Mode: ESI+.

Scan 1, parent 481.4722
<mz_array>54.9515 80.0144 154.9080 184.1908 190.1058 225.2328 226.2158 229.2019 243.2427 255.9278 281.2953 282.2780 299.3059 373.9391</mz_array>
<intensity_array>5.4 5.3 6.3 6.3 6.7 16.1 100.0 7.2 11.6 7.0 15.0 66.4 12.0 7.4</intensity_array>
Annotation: Ion C30H61N2O2+, likely [M+H]+ of C30H60N2O2; structure open. Retention time: 584 s.
Chance of each structure for C30H60N2O2 [M+H]+: CCCCCCCCCCCCCCCC(=O)NCCNC(=O)CCCCCCCCCCC (in silico) 0.18; none of these 0.82
Annotated peaks: 299.3059 = C18H39N2O+; 282.2780 = C18H36NO+; 281.2953 = C18H37N2+; 243.2427 = C14H31N2O+; 226.2158 = C14H28NO+; 225.2328 = C14H29N2+

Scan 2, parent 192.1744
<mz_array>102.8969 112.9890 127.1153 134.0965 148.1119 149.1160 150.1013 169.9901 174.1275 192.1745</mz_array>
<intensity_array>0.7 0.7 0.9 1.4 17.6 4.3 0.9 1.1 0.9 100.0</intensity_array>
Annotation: Ion formula C13H22N+; adduct and structure open. Retention time: 539 s.
Annotated peaks: 192.1745 = C13H22N+ (precursor); 148.1119 = C10H14N+ (loss of C3H8); 134.0965 = C9H12N+ (loss of C4H10)

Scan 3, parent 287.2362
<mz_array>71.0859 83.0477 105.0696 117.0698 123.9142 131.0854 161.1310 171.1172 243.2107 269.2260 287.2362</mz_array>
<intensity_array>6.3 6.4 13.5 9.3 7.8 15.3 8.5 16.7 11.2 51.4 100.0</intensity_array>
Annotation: Ion formula C20H31O+; adduct and structure open. Retention time: 470 s.
Annotated peaks: 287.2362 = C20H31O+ (precursor); 269.2260 = C20H29+ (loss of H2O); 243.2107 = C18H27+ (loss of C2H4O); 171.1172 = C13H15+; 131.0854 = C10H11+; 117.0698 = C9H9+; 105.0696 = C8H9+; 71.0859 = C5H11+

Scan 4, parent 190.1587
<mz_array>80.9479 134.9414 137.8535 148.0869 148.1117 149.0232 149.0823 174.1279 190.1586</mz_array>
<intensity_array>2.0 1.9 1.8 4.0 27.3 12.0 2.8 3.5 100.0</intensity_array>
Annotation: Ion formula C13H20N+; adduct and structure open. Retention time: 497 s.
Chance of each structure for C13H19N [M+H]+: 3,3-dimethyl-6-propan-2-yl-1,2-dihydroindole, CC(C)c1ccc2c(c1)NCC2(C)C 0.04; 2-methyl-8-propan-2-yl-1,2,3,4-tetrahydroquinoline, CC1CCc2cccc(C(C)C)c2N1 0.04; 3,3-dimethyl-7-propan-2-yl-1,2-dihydroindole, CC(C)c1cccc2c1NCC2(C)C 0.04; none of these 0.88
Annotated peaks: 190.1586 = C13H20N+ (precursor); 174.1279 = C12H16N+ (loss of CH4); 148.1117 = C10H14N+ (loss of C3H6)

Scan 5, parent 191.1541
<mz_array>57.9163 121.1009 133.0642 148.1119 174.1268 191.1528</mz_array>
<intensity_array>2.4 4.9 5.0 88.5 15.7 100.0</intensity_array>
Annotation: Ion C12H19N2+, likely [M+H]+ of C12H18N2; structure open. Retention time: 486 s.
Annotated peaks: 191.1528 = C12H19N2+ (precursor); 174.1268 = C12H16N+ (loss of NH3); 148.1119 = C10H14N+ (loss of C2H5N); 121.1009 = C9H13+ (loss of C3H6N2)

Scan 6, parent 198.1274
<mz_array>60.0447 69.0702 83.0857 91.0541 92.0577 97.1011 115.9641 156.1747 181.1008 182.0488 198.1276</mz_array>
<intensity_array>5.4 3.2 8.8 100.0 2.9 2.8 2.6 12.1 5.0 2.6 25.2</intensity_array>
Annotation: Ion formula C14H16N+; adduct and structure open. Retention time: 708 s.
Annotated peaks: 198.1276 = C14H16N+ (precursor); 181.1008 = C14H13+ (loss of NH3); 91.0541 = C7H7+; 83.0857 = C6H11+

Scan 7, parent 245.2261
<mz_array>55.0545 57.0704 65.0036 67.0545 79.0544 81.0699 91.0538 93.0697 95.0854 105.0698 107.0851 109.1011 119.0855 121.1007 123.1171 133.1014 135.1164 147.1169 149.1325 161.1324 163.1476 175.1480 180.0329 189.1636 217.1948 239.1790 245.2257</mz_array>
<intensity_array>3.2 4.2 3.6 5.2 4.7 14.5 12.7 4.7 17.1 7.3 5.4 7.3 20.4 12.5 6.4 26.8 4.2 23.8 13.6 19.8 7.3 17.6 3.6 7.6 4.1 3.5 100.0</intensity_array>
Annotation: Ion formula C18H29+; adduct and structure open. Retention time: 472 s.
Annotated peaks: 245.2257 = C18H29+ (precursor); 217.1948 = C16H25+ (loss of C2H4); 189.1636 = C14H21+ (loss of C4H8); 175.1480 = C13H19+ (loss of C5H10); 163.1476 = C12H19+ (loss of C6H10); 161.1324 = C12H17+ (loss of C6H12); 149.1325 = C11H17+ (loss of C7H12); 147.1169 = C11H15+ (loss of C7H14); 135.1164 = C10H15+; 133.1014 = C10H13+; 123.1171 = C9H15+; 121.1007 = C9H13+; 119.0855 = C9H11+; 109.1011 = C8H13+; 107.0851 = C8H11+; 105.0698 = C8H9+; 95.0854 = C7H11+; 93.0697 = C7H9+; 91.0538 = C7H7+; 81.0699 = C6H9+; 79.0544 = C6H7+; 67.0545 = C5H7+; 57.0704 = C4H9+; 55.0545 = C4H7+

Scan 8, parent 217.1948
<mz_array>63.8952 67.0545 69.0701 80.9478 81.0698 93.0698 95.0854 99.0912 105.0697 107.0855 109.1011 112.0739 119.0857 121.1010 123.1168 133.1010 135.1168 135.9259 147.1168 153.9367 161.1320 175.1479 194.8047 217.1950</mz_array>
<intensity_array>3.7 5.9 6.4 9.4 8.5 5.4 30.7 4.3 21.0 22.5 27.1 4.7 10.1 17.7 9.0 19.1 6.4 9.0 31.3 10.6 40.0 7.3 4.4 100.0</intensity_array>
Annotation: Ion formula C16H25+; adduct and structure open. Retention time: 461 s.
Annotated peaks: 217.1950 = C16H25+ (precursor); 175.1479 = C13H19+ (loss of C3H6); 161.1320 = C12H17+ (loss of C4H8); 147.1168 = C11H15+ (loss of C5H10); 135.1168 = C10H15+ (loss of C6H10); 133.1010 = C10H13+ (loss of C6H12); 123.1168 = C9H15+ (loss of C7H10); 121.1010 = C9H13+ (loss of C7H12); 119.0857 = C9H11+ (loss of C7H14); 109.1011 = C8H13+; 107.0855 = C8H11+; 105.0697 = C8H9+; 95.0854 = C7H11+; 93.0698 = C7H9+; 81.0698 = C6H9+; 69.0701 = C5H9+; 67.0545 = C5H7+

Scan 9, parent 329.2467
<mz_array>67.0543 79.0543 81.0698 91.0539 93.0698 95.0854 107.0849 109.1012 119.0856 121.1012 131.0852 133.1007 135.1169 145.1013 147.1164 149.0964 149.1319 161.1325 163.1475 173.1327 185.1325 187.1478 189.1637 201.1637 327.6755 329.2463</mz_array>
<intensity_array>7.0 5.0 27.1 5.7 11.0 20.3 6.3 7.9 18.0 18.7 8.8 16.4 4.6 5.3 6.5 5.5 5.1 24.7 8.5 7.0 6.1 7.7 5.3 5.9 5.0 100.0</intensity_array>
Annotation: Ion formula C22H33O2+; adduct and structure open. Class: Fatty Acyls. Retention time: 462 s.
Annotated peaks: 329.2463 = C22H33O2+ (precursor); 201.1637 = C15H21+; 189.1637 = C14H21+; 187.1478 = C14H19+; 185.1325 = C14H17+; 173.1327 = C13H17+; 163.1475 = C12H19+; 161.1325 = C12H17+; 149.1319 = C11H17+; 149.0964 = C10H13O+; 147.1164 = C11H15+; 145.1013 = C11H13+; 135.1169 = C10H15+; 133.1007 = C10H13+; 131.0852 = C10H11+; 121.1012 = C9H13+; 119.0856 = C9H11+; 109.1012 = C8H13+; 107.0849 = C8H11+; 95.0854 = C7H11+; 93.0698 = C7H9+; 91.0539 = C7H7+; 81.0698 = C6H9+; 79.0543 = C6H7+; 67.0543 = C5H7+

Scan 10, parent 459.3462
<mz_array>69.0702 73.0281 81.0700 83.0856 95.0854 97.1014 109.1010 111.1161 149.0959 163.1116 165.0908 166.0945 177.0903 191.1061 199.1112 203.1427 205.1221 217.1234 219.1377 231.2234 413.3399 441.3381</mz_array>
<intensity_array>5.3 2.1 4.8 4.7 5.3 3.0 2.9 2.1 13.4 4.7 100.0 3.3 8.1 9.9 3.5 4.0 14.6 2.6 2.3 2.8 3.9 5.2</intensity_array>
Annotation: Ion formula C29H47O4+; adduct and structure open. Class: Prenol lipids. Retention time: 473 s.
Annotated peaks: 205.1221 = C13H17O2+; 191.1061 = C12H15O2+; 177.0903 = C11H13O2+; 165.0908 = C10H13O2+; 163.1116 = C11H15O+; 149.0959 = C10H13O+; 95.0854 = C7H11+; 83.0856 = C6H11+; 81.0700 = C6H9+; 69.0702 = C5H9+

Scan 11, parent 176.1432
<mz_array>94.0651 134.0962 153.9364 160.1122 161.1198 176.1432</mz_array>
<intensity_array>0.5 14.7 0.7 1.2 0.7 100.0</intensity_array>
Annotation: Ion formula C12H18N+; adduct and structure open. Retention time: 553 s.
Annotated peaks: 176.1432 = C12H18N+ (precursor); 160.1122 = C11H14N+ (loss of CH4); 134.0962 = C9H12N+ (loss of C3H6)

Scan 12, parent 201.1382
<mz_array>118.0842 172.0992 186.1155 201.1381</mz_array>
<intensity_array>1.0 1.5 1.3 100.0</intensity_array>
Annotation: Ion C13H17N2+, likely [M+H]+ of C13H16N2; structure open. Retention time: 651 s.
Annotated peaks: 201.1381 = C13H17N2+ (precursor); 186.1155 = C12H14N2+•; 172.0992 = C11H12N2+•

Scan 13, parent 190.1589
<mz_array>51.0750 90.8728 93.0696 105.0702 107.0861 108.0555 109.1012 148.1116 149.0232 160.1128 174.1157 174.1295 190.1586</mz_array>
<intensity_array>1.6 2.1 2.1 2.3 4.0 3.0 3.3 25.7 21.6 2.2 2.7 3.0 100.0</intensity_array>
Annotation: Ion formula C13H20N+; adduct and structure open. Retention time: 476 s.
Chance of each structure for C13H19N [M+H]+: 3,3-dimethyl-6-propan-2-yl-1,2-dihydroindole, CC(C)c1ccc2c(c1)NCC2(C)C 0.04; 2-methyl-8-propan-2-yl-1,2,3,4-tetrahydroquinoline, CC1CCc2cccc(C(C)C)c2N1 0.04; 3,3-dimethyl-7-propan-2-yl-1,2-dihydroindole, CC(C)c1cccc2c1NCC2(C)C 0.04; none of these 0.88
Annotated peaks: 190.1586 = C13H20N+ (precursor); 160.1128 = C11H14N+ (loss of C2H6); 148.1116 = C10H14N+ (loss of C3H6); 109.1012 = C8H13+ (loss of C5H7N); 107.0861 = C8H11+ (loss of C5H9N); 105.0702 = C8H9+ (loss of C5H11N); 93.0696 = C7H9+ (loss of C6H11N)

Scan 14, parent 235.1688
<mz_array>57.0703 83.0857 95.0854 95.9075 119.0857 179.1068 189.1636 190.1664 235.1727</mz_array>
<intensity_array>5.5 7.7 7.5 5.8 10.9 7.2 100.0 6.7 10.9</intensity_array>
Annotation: Ion formula C15H23O2+; adduct and structure open. Retention time: 459 s.
Annotated peaks: 189.1636 = C14H21+ (loss of CH2O2); 179.1068 = C11H15O2+ (loss of C4H8); 119.0857 = C9H11+; 95.0854 = C7H11+; 83.0857 = C6H11+; 57.0703 = C4H9+

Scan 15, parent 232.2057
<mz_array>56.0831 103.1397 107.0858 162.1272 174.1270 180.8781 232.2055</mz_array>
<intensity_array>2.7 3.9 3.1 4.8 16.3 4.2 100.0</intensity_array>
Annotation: Ion formula C16H26N+; adduct and structure open. Retention time: 588 s.
Chance of each structure for C16H25N [M+H]+: 5-ethyl-2,3,3-trimethyl-1-propyl-2H-indole, CCCN1c2ccc(CC)cc2C(C)(C)C1C 0.06; CC1=CC2C(C(C)C)CCC(C)(C#N)C2CC1 0.04; none of these 0.90
Annotated peaks: 232.2055 = C16H26N+ (precursor); 174.1270 = C12H16N+ (loss of C4H10); 162.1272 = C11H16N+ (loss of C5H10); 107.0858 = C8H11+

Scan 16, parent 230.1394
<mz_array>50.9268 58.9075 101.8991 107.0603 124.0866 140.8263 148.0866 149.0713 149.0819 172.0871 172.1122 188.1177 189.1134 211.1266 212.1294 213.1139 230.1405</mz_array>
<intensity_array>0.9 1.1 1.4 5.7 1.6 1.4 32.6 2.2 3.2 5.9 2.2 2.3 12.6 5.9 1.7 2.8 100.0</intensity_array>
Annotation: Ion formula C12H16N5+; adduct and structure open. Retention time: 706 s.
Annotated peaks: 230.1405 = C12H16N5+ (precursor); 213.1139 = C12H13N4+ (loss of NH3); 189.1134 = C10H13N4+ (loss of C2H3N); 188.1177 = C11H14N3+ (loss of CH2N2); 172.0871 = C10H10N3+ (loss of C2H6N2); 149.0819 = C7H9N4+ (loss of C5H7N); 148.0866 = C8H10N3+ (loss of C4H6N2); 124.0866 = C6H10N3+; 107.0603 = C6H7N2+

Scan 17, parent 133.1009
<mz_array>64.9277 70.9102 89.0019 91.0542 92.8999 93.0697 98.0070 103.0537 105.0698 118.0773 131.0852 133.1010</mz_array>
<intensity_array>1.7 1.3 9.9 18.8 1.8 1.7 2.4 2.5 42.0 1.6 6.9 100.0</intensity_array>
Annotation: Ion formula C10H13+; adduct and structure open. Retention time: 460 s.
Annotated peaks: 133.1010 = C10H13+ (precursor); 105.0698 = C8H9+ (loss of C2H4); 103.0537 = C8H7+ (loss of C2H6); 91.0542 = C7H7+ (loss of C3H6)

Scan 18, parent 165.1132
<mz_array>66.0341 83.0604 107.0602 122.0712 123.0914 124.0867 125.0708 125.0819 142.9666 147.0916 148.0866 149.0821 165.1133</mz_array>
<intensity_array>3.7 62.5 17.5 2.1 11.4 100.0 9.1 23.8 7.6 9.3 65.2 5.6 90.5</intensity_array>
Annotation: Ion formula C8H13N4+; adduct and structure open. Retention time: 707 s.
Annotated peaks: 165.1133 = C8H13N4+ (precursor); 149.0821 = C7H9N4+ (loss of CH4); 148.0866 = C8H10N3+ (loss of NH3); 125.0819 = C5H9N4+ (loss of C3H4); 124.0867 = C6H10N3+ (loss of C2H3N); 123.0914 = C7H11N2+ (loss of CH2N2); 107.0602 = C6H7N2+ (loss of C2H6N2); 83.0604 = C4H7N2+ (loss of C4H6N2)

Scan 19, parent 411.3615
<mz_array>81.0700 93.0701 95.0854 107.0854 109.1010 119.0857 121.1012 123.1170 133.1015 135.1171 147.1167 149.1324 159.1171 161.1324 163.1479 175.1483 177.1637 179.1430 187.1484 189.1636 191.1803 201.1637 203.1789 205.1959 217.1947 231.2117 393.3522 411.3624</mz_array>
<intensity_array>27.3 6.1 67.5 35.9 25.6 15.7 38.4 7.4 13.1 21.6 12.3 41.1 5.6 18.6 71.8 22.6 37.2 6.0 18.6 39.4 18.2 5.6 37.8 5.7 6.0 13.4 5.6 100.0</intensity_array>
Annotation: Ion formula C29H47O+; adduct and structure open. Class: Prenol lipids. Retention time: 461 s.
Annotated peaks: 411.3624 = C29H47O+ (precursor); 393.3522 = C29H45+ (loss of H2O); 217.1947 = C16H25+; 203.1789 = C15H23+; 201.1637 = C15H21+; 189.1636 = C14H21+; 187.1484 = C14H19+; 179.1430 = C12H19O+; 177.1637 = C13H21+; 175.1483 = C13H19+; 163.1479 = C12H19+; 161.1324 = C12H17+; 159.1171 = C12H15+; 149.1324 = C11H17+; 147.1167 = C11H15+; 135.1171 = C10H15+; 133.1015 = C10H13+; 123.1170 = C9H15+; 121.1012 = C9H13+; 119.0857 = C9H11+; 109.1010 = C8H13+; 107.0854 = C8H11+; 95.0854 = C7H11+; 93.0701 = C7H9+; 81.0700 = C6H9+

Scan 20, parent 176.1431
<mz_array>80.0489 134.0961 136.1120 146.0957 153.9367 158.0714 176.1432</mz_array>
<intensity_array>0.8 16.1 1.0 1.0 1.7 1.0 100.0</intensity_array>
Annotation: Ion formula C12H18N+; adduct and structure open. Retention time: 523 s.
Annotated peaks: 176.1432 = C12H18N+ (precursor); 146.0957 = C10H12N+ (loss of C2H6); 136.1120 = C9H14N+ (loss of C3H4); 134.0961 = C9H12N+ (loss of C3H6); 80.0489 = C5H6N+ (loss of C7H12)

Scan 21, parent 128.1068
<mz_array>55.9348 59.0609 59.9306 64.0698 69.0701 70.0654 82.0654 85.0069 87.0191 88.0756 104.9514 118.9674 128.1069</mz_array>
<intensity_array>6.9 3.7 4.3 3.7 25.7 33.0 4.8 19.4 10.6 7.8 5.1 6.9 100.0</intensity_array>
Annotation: Ion formula C7H14NO+; adduct and structure open. Retention time: 475 s.
Annotated peaks: 128.1069 = C7H14NO+ (precursor); 88.0756 = C4H10NO+ (loss of C3H4); 82.0654 = C5H8N+ (loss of C2H6O); 70.0654 = C4H8N+ (loss of C3H6O); 69.0701 = C5H9+ (loss of C2H5NO)

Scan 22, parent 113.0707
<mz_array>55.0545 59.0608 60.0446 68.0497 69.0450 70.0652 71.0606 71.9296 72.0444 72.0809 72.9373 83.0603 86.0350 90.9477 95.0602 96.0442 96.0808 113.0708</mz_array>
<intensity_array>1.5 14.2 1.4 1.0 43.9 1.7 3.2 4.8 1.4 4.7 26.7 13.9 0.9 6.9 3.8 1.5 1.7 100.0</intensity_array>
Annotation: Ion C5H9N2O+, likely [M+H]+ of C5H8N2O; structure open. Retention time: 706 s.
Chance of each structure for C5H8N2O [M+H]+: OCCn1ccnc1 0.18; none of these 0.82
Annotated peaks: 113.0708 = C5H9N2O+ (precursor); 95.0602 = C5H7N2+ (loss of H2O); 83.0603 = C4H7N2+ (loss of CH2O); 71.0606 = C3H7N2+ (loss of C2H2O); 69.0450 = C3H5N2+ (loss of C2H4O); 59.0608 = C2H7N2+ (loss of C3H2O)

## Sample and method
Sample origin: Rattus
MS platform: Q Exactive
Preparation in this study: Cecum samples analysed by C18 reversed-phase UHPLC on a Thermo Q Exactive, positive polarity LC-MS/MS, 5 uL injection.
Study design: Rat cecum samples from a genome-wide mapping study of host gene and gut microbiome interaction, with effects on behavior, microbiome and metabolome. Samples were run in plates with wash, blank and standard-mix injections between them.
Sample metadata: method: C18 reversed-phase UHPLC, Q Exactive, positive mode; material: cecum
Dataset: SEED - Rat Cecum
Repository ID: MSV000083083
